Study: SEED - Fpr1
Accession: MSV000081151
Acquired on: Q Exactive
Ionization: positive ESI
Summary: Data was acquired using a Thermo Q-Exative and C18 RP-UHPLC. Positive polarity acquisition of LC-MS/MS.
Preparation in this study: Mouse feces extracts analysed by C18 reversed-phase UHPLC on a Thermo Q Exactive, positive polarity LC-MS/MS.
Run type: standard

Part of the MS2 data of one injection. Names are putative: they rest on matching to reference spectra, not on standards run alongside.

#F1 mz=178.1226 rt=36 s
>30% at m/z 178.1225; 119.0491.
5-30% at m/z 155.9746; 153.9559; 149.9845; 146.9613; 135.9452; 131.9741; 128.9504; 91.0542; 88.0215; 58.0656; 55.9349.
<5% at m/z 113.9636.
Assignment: The ion is C11H16NO+.
Annotated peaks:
m/z 58.0656 C3H8N+
m/z 91.0542 C7H7+ (C4H9NO lost)
m/z 119.0491 C8H7O+ (C3H9N lost)
m/z 178.1225 C11H16NO+ precursor
Candidates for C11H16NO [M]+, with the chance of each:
(2-formylphenyl)methyl-trimethylazanium, C[N+](C)(C)Cc1ccccc1C=O, p=0.30
(3-formylphenyl)methyl-trimethylazanium, C[N+](C)(C)Cc1cccc(C=O)c1, p=0.27
trimethyl(phenacyl)azanium, C[N+](C)(C)CC(=O)c1ccccc1, p=0.10
(4-formylphenyl)methyl-trimethylazanium, C[N+](C)(C)Cc1ccc(C=O)cc1, p=0.08
something else, p=0.25

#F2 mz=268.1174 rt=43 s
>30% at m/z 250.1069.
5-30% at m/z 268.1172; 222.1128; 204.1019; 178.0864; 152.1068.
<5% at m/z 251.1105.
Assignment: Likely formula C13H17NO5 ([M+H]+, ion C13H18NO5+).
Annotated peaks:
m/z 152.1068 C9H14NO+
m/z 178.0864 C10H12NO2+ (C3H6O3 lost)
m/z 204.1019 C12H14NO2+ (CH2O2 + H2O lost)
m/z 222.1128 C12H16NO3+ (CH2O2 lost)
m/z 250.1069 C13H16NO4+ (H2O lost)
m/z 268.1172 C13H18NO5+ precursor

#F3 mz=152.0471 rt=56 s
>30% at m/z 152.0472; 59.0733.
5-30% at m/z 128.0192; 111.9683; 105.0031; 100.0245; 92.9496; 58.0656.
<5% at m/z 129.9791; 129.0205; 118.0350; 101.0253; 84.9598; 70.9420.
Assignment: No annotation.

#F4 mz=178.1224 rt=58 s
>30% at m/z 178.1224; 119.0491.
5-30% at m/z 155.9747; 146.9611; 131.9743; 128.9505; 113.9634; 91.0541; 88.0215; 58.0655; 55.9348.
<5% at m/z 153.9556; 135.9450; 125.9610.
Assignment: The ion is C11H16NO+.
Annotated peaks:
m/z 58.0655 C3H8N+
m/z 91.0541 C7H7+ (C4H9NO lost)
m/z 119.0491 C8H7O+ (C3H9N lost)
m/z 178.1224 C11H16NO+ precursor
Candidates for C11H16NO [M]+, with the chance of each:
(2-formylphenyl)methyl-trimethylazanium, C[N+](C)(C)Cc1ccccc1C=O, p=0.28
trimethyl(phenacyl)azanium, C[N+](C)(C)CC(=O)c1ccccc1, p=0.17
(3-formylphenyl)methyl-trimethylazanium, C[N+](C)(C)Cc1cccc(C=O)c1, p=0.11
(4-formylphenyl)methyl-trimethylazanium, C[N+](C)(C)Cc1ccc(C=O)cc1, p=0.07
something else, p=0.37

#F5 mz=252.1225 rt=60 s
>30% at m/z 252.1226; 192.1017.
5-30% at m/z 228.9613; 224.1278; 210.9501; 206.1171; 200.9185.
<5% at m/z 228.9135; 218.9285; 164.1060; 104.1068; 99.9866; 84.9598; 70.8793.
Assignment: Likely formula C13H17NO4 ([M+H]+, ion C13H18NO4+).
Annotated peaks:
m/z 104.1068 C5H14NO+
m/z 164.1060 C10H14NO+ (C3H4O3 lost)
m/z 192.1017 C11H14NO2+ (C2H4O2 lost)
m/z 206.1171 C12H16NO2+ (CH2O2 lost)
m/z 224.1278 C12H18NO3+ (CO lost)
m/z 252.1226 C13H18NO4+ precursor

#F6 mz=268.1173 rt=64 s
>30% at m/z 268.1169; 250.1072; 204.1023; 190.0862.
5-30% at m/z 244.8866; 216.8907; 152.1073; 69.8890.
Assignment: Likely formula C13H17NO5 ([M+H]+, ion C13H18NO5+).
Annotated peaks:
m/z 152.1073 C9H14NO+
m/z 190.0862 C11H12NO2+ (C2H6O3 lost)
m/z 204.1023 C12H14NO2+ (CH2O2 + H2O lost)
m/z 250.1072 C13H16NO4+ (H2O lost)
m/z 268.1169 C13H18NO5+ precursor

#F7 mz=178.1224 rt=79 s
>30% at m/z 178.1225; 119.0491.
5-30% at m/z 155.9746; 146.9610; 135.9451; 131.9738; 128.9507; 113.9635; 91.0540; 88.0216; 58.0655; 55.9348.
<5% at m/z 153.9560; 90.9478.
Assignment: The ion is C11H16NO+.
Annotated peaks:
m/z 58.0655 C3H8N+
m/z 91.0540 C7H7+ (C4H9NO lost)
m/z 119.0491 C8H7O+ (C3H9N lost)
m/z 178.1225 C11H16NO+ precursor
Candidates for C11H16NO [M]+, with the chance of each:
(2-formylphenyl)methyl-trimethylazanium, C[N+](C)(C)Cc1ccccc1C=O, p=0.28
trimethyl(phenacyl)azanium, C[N+](C)(C)CC(=O)c1ccccc1, p=0.17
(3-formylphenyl)methyl-trimethylazanium, C[N+](C)(C)Cc1cccc(C=O)c1, p=0.11
(4-formylphenyl)methyl-trimethylazanium, C[N+](C)(C)Cc1ccc(C=O)cc1, p=0.07
something else, p=0.37

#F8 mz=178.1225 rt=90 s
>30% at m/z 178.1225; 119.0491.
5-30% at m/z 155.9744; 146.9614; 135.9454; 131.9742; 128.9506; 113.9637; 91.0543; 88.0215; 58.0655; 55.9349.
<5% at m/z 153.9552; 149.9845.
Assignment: The ion is C11H16NO+.
Annotated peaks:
m/z 58.0655 C3H8N+
m/z 91.0543 C7H7+ (C4H9NO lost)
m/z 119.0491 C8H7O+ (C3H9N lost)
m/z 178.1225 C11H16NO+ precursor
Candidates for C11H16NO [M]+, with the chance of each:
(2-formylphenyl)methyl-trimethylazanium, C[N+](C)(C)Cc1ccccc1C=O, p=0.14
trimethyl(phenacyl)azanium, C[N+](C)(C)CC(=O)c1ccccc1, p=0.14
(3-formylphenyl)methyl-trimethylazanium, C[N+](C)(C)Cc1cccc(C=O)c1, p=0.11
(4-formylphenyl)methyl-trimethylazanium, C[N+](C)(C)Cc1ccc(C=O)cc1, p=0.07
something else, p=0.54

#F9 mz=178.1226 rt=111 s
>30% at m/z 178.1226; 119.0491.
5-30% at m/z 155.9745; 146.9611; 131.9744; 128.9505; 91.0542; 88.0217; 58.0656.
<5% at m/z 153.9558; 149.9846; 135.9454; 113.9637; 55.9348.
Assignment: The ion is C11H16NO+.
Annotated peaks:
m/z 58.0656 C3H8N+
m/z 91.0542 C7H7+ (C4H9NO lost)
m/z 119.0491 C8H7O+ (C3H9N lost)
m/z 178.1226 C11H16NO+ precursor
Candidates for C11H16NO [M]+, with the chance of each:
(2-formylphenyl)methyl-trimethylazanium, C[N+](C)(C)Cc1ccccc1C=O, p=0.28
trimethyl(phenacyl)azanium, C[N+](C)(C)CC(=O)c1ccccc1, p=0.17
(3-formylphenyl)methyl-trimethylazanium, C[N+](C)(C)Cc1cccc(C=O)c1, p=0.11
(4-formylphenyl)methyl-trimethylazanium, C[N+](C)(C)Cc1ccc(C=O)cc1, p=0.07
something else, p=0.37

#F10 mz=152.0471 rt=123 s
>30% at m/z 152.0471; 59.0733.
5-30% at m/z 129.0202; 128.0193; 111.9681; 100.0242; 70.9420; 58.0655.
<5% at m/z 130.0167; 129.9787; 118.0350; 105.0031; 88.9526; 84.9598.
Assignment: Unknown.

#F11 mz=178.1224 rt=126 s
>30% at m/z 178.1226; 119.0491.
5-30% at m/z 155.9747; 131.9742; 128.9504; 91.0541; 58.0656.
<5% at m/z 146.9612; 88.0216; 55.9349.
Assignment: The ion is C11H16NO+.
Annotated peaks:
m/z 58.0656 C3H8N+
m/z 91.0541 C7H7+ (C4H9NO lost)
m/z 119.0491 C8H7O+ (C3H9N lost)
m/z 178.1226 C11H16NO+ precursor
Candidates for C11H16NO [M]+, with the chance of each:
(2-formylphenyl)methyl-trimethylazanium, C[N+](C)(C)Cc1ccccc1C=O, p=0.28
trimethyl(phenacyl)azanium, C[N+](C)(C)CC(=O)c1ccccc1, p=0.17
(3-formylphenyl)methyl-trimethylazanium, C[N+](C)(C)Cc1cccc(C=O)c1, p=0.11
(4-formylphenyl)methyl-trimethylazanium, C[N+](C)(C)Cc1ccc(C=O)cc1, p=0.07
something else, p=0.37

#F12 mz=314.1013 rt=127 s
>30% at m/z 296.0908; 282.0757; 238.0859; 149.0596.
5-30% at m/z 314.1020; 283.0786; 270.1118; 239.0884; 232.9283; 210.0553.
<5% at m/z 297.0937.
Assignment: Likely formula C17H15NO5 ([M+H]+, ion C17H16NO5+).
Annotated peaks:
m/z 149.0596 C9H9O2+
m/z 210.0553 C13H8NO2+
m/z 238.0859 C15H12NO2+ (C2H4O3 lost)
m/z 270.1118 C16H16NO3+ (CO2 lost)
m/z 282.0757 C16H12NO4+ (CH4O lost)
m/z 296.0908 C17H14NO4+ (H2O lost)
m/z 314.1020 C17H16NO5+ precursor

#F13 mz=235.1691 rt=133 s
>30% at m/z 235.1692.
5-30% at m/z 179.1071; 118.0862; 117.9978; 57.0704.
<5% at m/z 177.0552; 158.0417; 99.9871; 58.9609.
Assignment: The ion is C15H23O2+.
Annotated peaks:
m/z 57.0704 C4H9+
m/z 179.1071 C11H15O2+ (C4H8 lost)
m/z 235.1692 C15H23O2+ precursor

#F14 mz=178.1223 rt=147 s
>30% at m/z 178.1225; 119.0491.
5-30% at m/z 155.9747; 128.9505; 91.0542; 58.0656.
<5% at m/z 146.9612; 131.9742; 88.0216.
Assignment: The ion is C11H16NO+.
Annotated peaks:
m/z 58.0656 C3H8N+
m/z 91.0542 C7H7+ (C4H9NO lost)
m/z 119.0491 C8H7O+ (C3H9N lost)
m/z 178.1225 C11H16NO+ precursor
Candidates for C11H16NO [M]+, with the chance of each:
(2-formylphenyl)methyl-trimethylazanium, C[N+](C)(C)Cc1ccccc1C=O, p=0.28
trimethyl(phenacyl)azanium, C[N+](C)(C)CC(=O)c1ccccc1, p=0.17
(3-formylphenyl)methyl-trimethylazanium, C[N+](C)(C)Cc1cccc(C=O)c1, p=0.11
(4-formylphenyl)methyl-trimethylazanium, C[N+](C)(C)Cc1ccc(C=O)cc1, p=0.07
something else, p=0.37

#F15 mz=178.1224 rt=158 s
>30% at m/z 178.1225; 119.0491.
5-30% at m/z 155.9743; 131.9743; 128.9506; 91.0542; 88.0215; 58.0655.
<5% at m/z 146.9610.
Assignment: The ion is C11H16NO+.
Annotated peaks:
m/z 58.0655 C3H8N+
m/z 91.0542 C7H7+ (C4H9NO lost)
m/z 119.0491 C8H7O+ (C3H9N lost)
m/z 178.1225 C11H16NO+ precursor
Candidates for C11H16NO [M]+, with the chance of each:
(2-formylphenyl)methyl-trimethylazanium, C[N+](C)(C)Cc1ccccc1C=O, p=0.28
trimethyl(phenacyl)azanium, C[N+](C)(C)CC(=O)c1ccccc1, p=0.17
(3-formylphenyl)methyl-trimethylazanium, C[N+](C)(C)Cc1cccc(C=O)c1, p=0.11
(4-formylphenyl)methyl-trimethylazanium, C[N+](C)(C)Cc1ccc(C=O)cc1, p=0.07
something else, p=0.37

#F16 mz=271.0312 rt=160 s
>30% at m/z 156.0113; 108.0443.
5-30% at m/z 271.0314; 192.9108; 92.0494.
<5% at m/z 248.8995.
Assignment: [M+H]+, C9H10N4O2S2, Cc1nnc(NS(=O)(=O)c2ccc(N)cc2)s1, sulfamethizole [level 2].
Annotated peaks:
m/z 92.0494 C6H6N+ (piece *c1ccc(N)cc1)
m/z 108.0443 C6H6NO+
m/z 156.0113 C6H6NO2S+ (piece *S(=O)(=O)c1ccc(N)cc1)
m/z 271.0314 C9H11N4O2S2+ precursor

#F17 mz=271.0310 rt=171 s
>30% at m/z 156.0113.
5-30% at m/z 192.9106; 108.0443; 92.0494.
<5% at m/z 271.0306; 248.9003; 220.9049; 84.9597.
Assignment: Best structure, with high confidence: sulfamethizole, Cc1nnc(NS(=O)(=O)c2ccc(N)cc2)s1 (C9H10N4O2S2, [M+H]+).
Annotated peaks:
m/z 92.0494 C6H6N+ (piece *c1ccc(N)cc1)
m/z 108.0443 C6H6NO+
m/z 156.0113 C6H6NO2S+ (piece *S(=O)(=O)c1ccc(N)cc1)
m/z 271.0306 C9H11N4O2S2+ precursor
Candidates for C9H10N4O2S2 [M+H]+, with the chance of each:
sulfamethizole, Cc1nnc(NS(=O)(=O)c2ccc(N)cc2)s1, p=0.91
something else, p=0.09

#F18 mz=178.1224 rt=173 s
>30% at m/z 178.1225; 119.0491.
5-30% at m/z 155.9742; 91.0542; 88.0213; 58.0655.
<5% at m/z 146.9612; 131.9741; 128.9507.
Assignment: The ion is C11H16NO+.
Annotated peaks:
m/z 58.0655 C3H8N+
m/z 91.0542 C7H7+ (C4H9NO lost)
m/z 119.0491 C8H7O+ (C3H9N lost)
m/z 178.1225 C11H16NO+ precursor
Candidates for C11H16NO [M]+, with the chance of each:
(2-formylphenyl)methyl-trimethylazanium, C[N+](C)(C)Cc1ccccc1C=O, p=0.28
trimethyl(phenacyl)azanium, C[N+](C)(C)CC(=O)c1ccccc1, p=0.17
(3-formylphenyl)methyl-trimethylazanium, C[N+](C)(C)Cc1cccc(C=O)c1, p=0.11
(4-formylphenyl)methyl-trimethylazanium, C[N+](C)(C)Cc1ccc(C=O)cc1, p=0.07
something else, p=0.37

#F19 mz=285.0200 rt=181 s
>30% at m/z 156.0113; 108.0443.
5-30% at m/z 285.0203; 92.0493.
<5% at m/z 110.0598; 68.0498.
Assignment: Neutral formula C10H9ClN4O2S ([M+H]+); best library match Sulfachloropyridazine, SMILES Nc1ccc(S(=O)(=O)Nc2ccc(Cl)nn2)cc1. Alternative with the same formula: Sulfaclozine (Nc1ccc(S(=O)(=O)Nc2cncc(Cl)n2)cc1).
Annotated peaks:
m/z 68.0498 C4H6N+
m/z 92.0493 C6H6N+
m/z 108.0443 C6H6NO+
m/z 110.0598 C6H8NO+
m/z 156.0113 C6H6NO2S+
m/z 285.0203 C10H10ClN4O2S+ precursor

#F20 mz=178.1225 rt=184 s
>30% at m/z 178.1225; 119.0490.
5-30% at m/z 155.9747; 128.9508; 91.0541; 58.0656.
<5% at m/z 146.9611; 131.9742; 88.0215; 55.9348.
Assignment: The ion is C11H16NO+.
Annotated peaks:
m/z 58.0656 C3H8N+
m/z 91.0541 C7H7+ (C4H9NO lost)
m/z 119.0490 C8H7O+ (C3H9N lost)
m/z 178.1225 C11H16NO+ precursor
Candidates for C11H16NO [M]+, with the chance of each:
(2-formylphenyl)methyl-trimethylazanium, C[N+](C)(C)Cc1ccccc1C=O, p=0.28
trimethyl(phenacyl)azanium, C[N+](C)(C)CC(=O)c1ccccc1, p=0.17
(3-formylphenyl)methyl-trimethylazanium, C[N+](C)(C)Cc1cccc(C=O)c1, p=0.11
(4-formylphenyl)methyl-trimethylazanium, C[N+](C)(C)Cc1ccc(C=O)cc1, p=0.07
something else, p=0.37

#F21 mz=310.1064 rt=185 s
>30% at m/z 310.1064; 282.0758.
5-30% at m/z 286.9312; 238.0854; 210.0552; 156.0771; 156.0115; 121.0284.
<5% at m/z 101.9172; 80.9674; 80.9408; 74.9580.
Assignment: The ion is C18H16NO4+.
Annotated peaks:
m/z 121.0284 C7H5O2+
m/z 210.0552 C13H8NO2+
m/z 238.0854 C15H12NO2+ (C3H4O2 lost)
m/z 282.0758 C16H12NO4+ (C2H4 lost)
m/z 310.1064 C18H16NO4+ precursor
Candidates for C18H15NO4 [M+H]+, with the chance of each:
ethyl 4-(1,3-dioxo-4H-isoquinolin-2-yl)benzoate, CCOC(=O)c1ccc(N2C(=O)Cc3ccccc3C2=O)cc1, p=0.08
ethyl 2-(4-hydroxyphenyl)-4-oxoquinoline-1-carboxylate, CCOC(=O)n1c(-c2ccc(O)cc2)cc(=O)c2ccccc21, p=0.03
ethyl N-(2-oxo-3-phenylchromen-7-yl)carbamate, CCOC(=O)Nc1ccc2cc(-c3ccccc3)c(=O)oc2c1, p=0.03
something else, p=0.86

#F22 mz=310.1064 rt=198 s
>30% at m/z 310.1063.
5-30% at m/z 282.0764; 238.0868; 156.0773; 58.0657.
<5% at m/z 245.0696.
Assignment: The ion is C18H16NO4+.
Annotated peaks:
m/z 58.0657 C3H8N+
m/z 238.0868 C15H12NO2+ (C3H4O2 lost)
m/z 245.0696 C13H11NO4+•
m/z 282.0764 C16H12NO4+ (C2H4 lost)
m/z 310.1063 C18H16NO4+ precursor

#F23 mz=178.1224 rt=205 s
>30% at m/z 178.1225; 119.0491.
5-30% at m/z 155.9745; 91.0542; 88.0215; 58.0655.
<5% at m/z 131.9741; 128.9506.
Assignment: The ion is C11H16NO+.
Annotated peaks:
m/z 58.0655 C3H8N+
m/z 91.0542 C7H7+ (C4H9NO lost)
m/z 119.0491 C8H7O+ (C3H9N lost)
m/z 178.1225 C11H16NO+ precursor
Candidates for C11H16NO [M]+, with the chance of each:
(3-formylphenyl)methyl-trimethylazanium, C[N+](C)(C)Cc1cccc(C=O)c1, p=0.34
(2-formylphenyl)methyl-trimethylazanium, C[N+](C)(C)Cc1ccccc1C=O, p=0.27
trimethyl(phenacyl)azanium, C[N+](C)(C)CC(=O)c1ccccc1, p=0.16
(4-formylphenyl)methyl-trimethylazanium, C[N+](C)(C)Cc1ccc(C=O)cc1, p=0.04
something else, p=0.19

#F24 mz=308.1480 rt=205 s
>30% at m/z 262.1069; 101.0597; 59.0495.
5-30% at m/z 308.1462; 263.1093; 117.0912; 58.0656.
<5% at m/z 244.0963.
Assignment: The ion is C16H22NO5+.
Annotated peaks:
m/z 58.0656 C3H8N+
m/z 59.0495 C3H7O+
m/z 101.0597 C5H9O2+
m/z 117.0912 C6H13O2+
m/z 244.0963 C14H14NO3+ (C2H8O2 lost)
m/z 262.1069 C14H16NO4+ (C2H6O lost)
m/z 308.1462 C16H22NO5+ precursor

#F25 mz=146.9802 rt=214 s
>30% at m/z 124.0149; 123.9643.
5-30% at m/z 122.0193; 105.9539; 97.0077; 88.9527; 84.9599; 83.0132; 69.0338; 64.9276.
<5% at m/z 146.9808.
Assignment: Not annotated.

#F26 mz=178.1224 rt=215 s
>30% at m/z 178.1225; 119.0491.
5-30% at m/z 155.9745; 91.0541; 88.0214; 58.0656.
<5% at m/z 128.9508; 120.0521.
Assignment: The ion is C11H16NO+.
Annotated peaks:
m/z 58.0656 C3H8N+
m/z 91.0541 C7H7+ (C4H9NO lost)
m/z 119.0491 C8H7O+ (C3H9N lost)
m/z 178.1225 C11H16NO+ precursor
Candidates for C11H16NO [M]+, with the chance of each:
(3-formylphenyl)methyl-trimethylazanium, C[N+](C)(C)Cc1cccc(C=O)c1, p=0.34
(2-formylphenyl)methyl-trimethylazanium, C[N+](C)(C)Cc1ccccc1C=O, p=0.27
trimethyl(phenacyl)azanium, C[N+](C)(C)CC(=O)c1ccccc1, p=0.16
(4-formylphenyl)methyl-trimethylazanium, C[N+](C)(C)Cc1ccc(C=O)cc1, p=0.04
something else, p=0.19

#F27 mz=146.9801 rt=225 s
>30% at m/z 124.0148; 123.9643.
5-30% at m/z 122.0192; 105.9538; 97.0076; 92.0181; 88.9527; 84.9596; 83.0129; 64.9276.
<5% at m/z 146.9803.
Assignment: Not annotated.

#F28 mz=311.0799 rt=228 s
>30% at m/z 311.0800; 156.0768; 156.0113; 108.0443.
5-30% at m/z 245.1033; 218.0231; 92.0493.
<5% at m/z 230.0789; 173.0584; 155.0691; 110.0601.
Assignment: Sulfadimethoxine, C12H14N4O4S, [M+H]+, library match (level 2). SMILES COc1cc(NS(=O)(=O)c2ccc(N)cc2)nc(OC)n1.
Annotated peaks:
m/z 92.0493 C6H6N+ (piece *c1ccc(N)cc1)
m/z 108.0443 C6H6NO+
m/z 110.0601 C6H8NO+
m/z 156.0113 C6H6NO2S+ (piece *S(=O)(=O)c1ccc(N)cc1)
m/z 156.0768 C6H10N3O2+ (piece *Nc1cc(OC)nc(OC)n1)
m/z 218.0231 C6H8N3O4S+ (piece *S(=O)(=O)Nc1cc(OC)nc(OC)n1)
m/z 245.1033 C12H13N4O2+ (H2O2S lost)
m/z 311.0800 C12H15N4O4S+ precursor

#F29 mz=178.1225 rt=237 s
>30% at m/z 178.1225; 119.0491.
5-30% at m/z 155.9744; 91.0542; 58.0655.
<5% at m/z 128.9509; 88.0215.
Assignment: The ion is C11H16NO+.
Annotated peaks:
m/z 58.0655 C3H8N+
m/z 91.0542 C7H7+ (C4H9NO lost)
m/z 119.0491 C8H7O+ (C3H9N lost)
m/z 178.1225 C11H16NO+ precursor
Candidates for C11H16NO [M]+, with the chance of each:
(3-formylphenyl)methyl-trimethylazanium, C[N+](C)(C)Cc1cccc(C=O)c1, p=0.34
(2-formylphenyl)methyl-trimethylazanium, C[N+](C)(C)Cc1ccccc1C=O, p=0.27
trimethyl(phenacyl)azanium, C[N+](C)(C)CC(=O)c1ccccc1, p=0.16
(4-formylphenyl)methyl-trimethylazanium, C[N+](C)(C)Cc1ccc(C=O)cc1, p=0.04
something else, p=0.19

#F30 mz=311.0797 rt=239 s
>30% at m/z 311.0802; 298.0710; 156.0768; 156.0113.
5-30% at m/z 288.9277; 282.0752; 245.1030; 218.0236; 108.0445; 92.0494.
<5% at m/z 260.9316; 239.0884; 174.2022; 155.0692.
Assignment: Sulfadimethoxine, COc1cc(NS(=O)(=O)c2ccc(N)cc2)nc(OC)n1 or a close isomer (C12H14N4O4S, [M+H]+).
Annotated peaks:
m/z 92.0494 C6H6N+
m/z 108.0445 C6H6NO+
m/z 156.0113 C6H6NO2S+
m/z 156.0768 C6H10N3O2+
m/z 218.0236 C6H8N3O4S+ (C6H7N lost)
m/z 245.1030 C12H13N4O2+ (H2O2S lost)
m/z 298.0710 C11H14N4O4S+•
m/z 311.0802 C12H15N4O4S+ precursor
Candidates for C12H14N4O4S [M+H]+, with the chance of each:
Sulfadimethoxine, COc1cc(NS(=O)(=O)c2ccc(N)cc2)nc(OC)n1, p=0.38
sulphamoprine, COc1cc(OC)nc(NS(=O)(=O)c2ccc(N)cc2)n1, p=0.10
Sulfadoxine, COc1ncnc(NS(=O)(=O)c2ccc(N)cc2)c1OC, p=0.05
something else, p=0.47

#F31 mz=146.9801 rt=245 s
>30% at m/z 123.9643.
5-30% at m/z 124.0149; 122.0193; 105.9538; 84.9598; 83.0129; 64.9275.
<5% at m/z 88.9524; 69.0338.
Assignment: No confident match or formula.

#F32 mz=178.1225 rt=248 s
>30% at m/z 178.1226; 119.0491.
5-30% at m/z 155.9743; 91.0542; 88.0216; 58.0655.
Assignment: The ion is C11H16NO+.
Annotated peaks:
m/z 58.0655 C3H8N+
m/z 91.0542 C7H7+ (C4H9NO lost)
m/z 119.0491 C8H7O+ (C3H9N lost)
m/z 178.1226 C11H16NO+ precursor
Candidates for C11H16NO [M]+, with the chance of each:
(3-formylphenyl)methyl-trimethylazanium, C[N+](C)(C)Cc1cccc(C=O)c1, p=0.34
(2-formylphenyl)methyl-trimethylazanium, C[N+](C)(C)Cc1ccccc1C=O, p=0.27
trimethyl(phenacyl)azanium, C[N+](C)(C)CC(=O)c1ccccc1, p=0.16
(4-formylphenyl)methyl-trimethylazanium, C[N+](C)(C)Cc1ccc(C=O)cc1, p=0.04
something else, p=0.19

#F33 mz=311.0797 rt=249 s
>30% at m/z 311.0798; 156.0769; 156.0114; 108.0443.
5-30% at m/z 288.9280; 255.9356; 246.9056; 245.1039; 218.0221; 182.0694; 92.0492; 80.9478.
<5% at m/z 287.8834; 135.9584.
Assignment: Tentative: Sulfadimethoxine (C12H14N4O4S, [M+H]+), COc1cc(NS(=O)(=O)c2ccc(N)cc2)nc(OC)n1, or a close isomer. Alternative with the same formula: Sulfadoxine (COc1ncnc(NS(=O)(=O)c2ccc(N)cc2)c1OC).
Annotated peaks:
m/z 108.0443 C6H6NO+
m/z 156.0114 C6H6NO2S+
m/z 156.0769 C6H10N3O2+
m/z 218.0221 C6H8N3O4S+ (C6H7N lost)
m/z 245.1039 C12H13N4O2+ (H2O2S lost)
m/z 311.0798 C12H15N4O4S+ precursor
